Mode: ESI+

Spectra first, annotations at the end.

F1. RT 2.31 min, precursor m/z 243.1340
HIGH, >25%: m/z 70.0655 [C4H8N+] / 84.0446 [C4H6NO+] / 86.0966 [C5H12N+] / 132.1021 [C6H14NO2+] / 197.1287 [C10H17N2O2+ (loss of CH2O2)]
MID, 5-25%: m/z 129.0659 [C5H9N2O2+] / 130.0863 [C6H12NO2+] / 243.1348 [C11H19N2O4+ (precursor)]
LOW, <5%: m/z 141.0663
F2. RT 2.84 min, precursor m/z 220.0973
HIGH, >25%: m/z 105.0699 [C8H9+] / 120.0808 [C8H10N+] / 174.0915 [C11H12NO+ (loss of CH2O2)] / 220.0970 [C12H14NO3+ (precursor)]
MID, 5-25%: m/z 68.0499 [C4H6N+] / 79.0545 [C6H7+] / 90.9767 / 91.0542 [C7H7+] / 103.0543 [C8H7+] / 107.0493 [C7H7O+] / 113.0595 [C6H9O2+] / 129.0700 [C10H9+ (loss of C2H5NO3)] / 130.0653 [C9H8N+ (loss of C3H6O3)] / 131.0492 [C9H7O+ (loss of C3H7NO2)] / 146.0964 [C10H12N+ (loss of C2H2O3)] / 156.0813 [C11H10N+ (loss of CH2O2 + H2O)] / 172.9518 / 192.1021 [C11H14NO2+ (loss of CO)]
LOW, <5%: m/z 144.0809 [C10H10N+ (loss of C2H4O3)] / 175.0944
F3. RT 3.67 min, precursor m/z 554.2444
HIGH, >25%: m/z 554.2465 [C23H40NO14+ (precursor)]
MID, 5-25%: m/z 518.2247 [C23H36NO12+ (loss of 2 H2O)] / 536.2357 [C23H38NO13+ (loss of H2O)]
LOW, <5%: m/z 70.0655 [C4H8N+] / 72.0812 / 86.0966 [C5H12N+] / 89.0598 [C4H9O2+] / 120.0810 [C8H10N+] / 148.0045 / 500.2133 [C23H34NO11+ (loss of 3 H2O)] / 506.2258 / 519.2322 / 537.2354
F4. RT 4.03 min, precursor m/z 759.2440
HIGH, >25%: m/z 70.0655 [C4H8N+] / 74.0603 [C3H8NO+] / 84.0446 [C4H6NO+] / 84.0809 [C5H10N+] / 86.0966 [C5H12N+] / 120.0809 [C8H10N+] / 129.1023 [C6H13N2O+]
MID, 5-25%: m/z 56.0500 [C3H6N+] / 60.0449 [C2H6NO+] / 61.0111 [C2H5S+] / 69.0702 [C5H9+] / 72.0811 [C4H10N+] / 87.0554 [C3H7N2O+] / 88.0395 [C3H6NO2+] / 101.0710 [C4H9N2O+] / 102.0550 [C4H8NO2+] / 104.0529 [C4H10NS+] / 110.0714 [C5H8N3+] / 136.0758 [C8H10NO+] / 146.0635 [C6H12NOS+] / 174.0586 [C7H12NO2S+] / 187.1442 [C9H19N2O2+]
LOW, <5%: m/z 70.0291 [C3H4NO+] / 87.0998 / 98.0601 [C5H8NO+] / 105.0659 / 157.0974 [C7H13N2O2+] / 215.1395 [C10H19N2O3+]
F5. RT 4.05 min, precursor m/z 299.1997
HIGH, >25%: m/z 169.1014 [C13H13+] / 215.1431 [C15H19O+ (loss of C5H8O)] / 299.2001 [C20H27O2+ (precursor)]
MID, 5-25%: m/z 67.0547 [C5H7+] / 95.0857 [C7H11+] / 117.0700 [C9H9+] / 129.0700 [C10H9+] / 131.0858 [C10H11+] / 143.0853 [C11H11+] / 145.0652 [C10H9O+] / 155.0862 [C12H11+] / 173.1329 [C13H17+] / 183.1172 [C14H15+] / 185.0963 [C13H13O+] / 197.0959 [C14H13O+] / 197.1329 [C15H17+] / 211.1120 [C15H15O+ (loss of C5H12O)] / 215.1073 [C14H15O2+ (loss of C6H12)] / 225.1273 [C16H17O+ (loss of C4H10O)] / 239.1792 [C18H23+ (loss of C2H4O2)] / 253.1950 [C19H25+ (loss of CH2O2)] / 281.1906 [C20H25O+ (loss of H2O)]
LOW, <5%: m/z 81.0699 [C6H9+] / 141.0699 [C11H9+] / 145.1009 [C11H13+] / 187.1487 [C14H19+] / 201.0909 [C13H13O2+ (loss of C7H14)] / 271.2061 [C19H27O+ (loss of CO)]

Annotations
F1 (243.1340): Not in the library, but it fragments like Pyroglutamylvaline (CC(C)C(NC(=O)C1CCC(=O)N1)C(=O)O) offset by +14.0157 = +CH2. So [M+H]+ of C11H18N2O4. Likely change: one more CH2 (methylated form or homolog). The link is tentative.
F2 (220.0973): The ion is C12H14NO3+.
F3 (554.2444): Formula C23H39NO14 ([M+H]+), rings plus double bonds: 5. No structure assigned.
F4 (759.2440): The ion is best explained as C24H47N4O21S+.
F5 (299.1997): The ion is C20H27O2+.
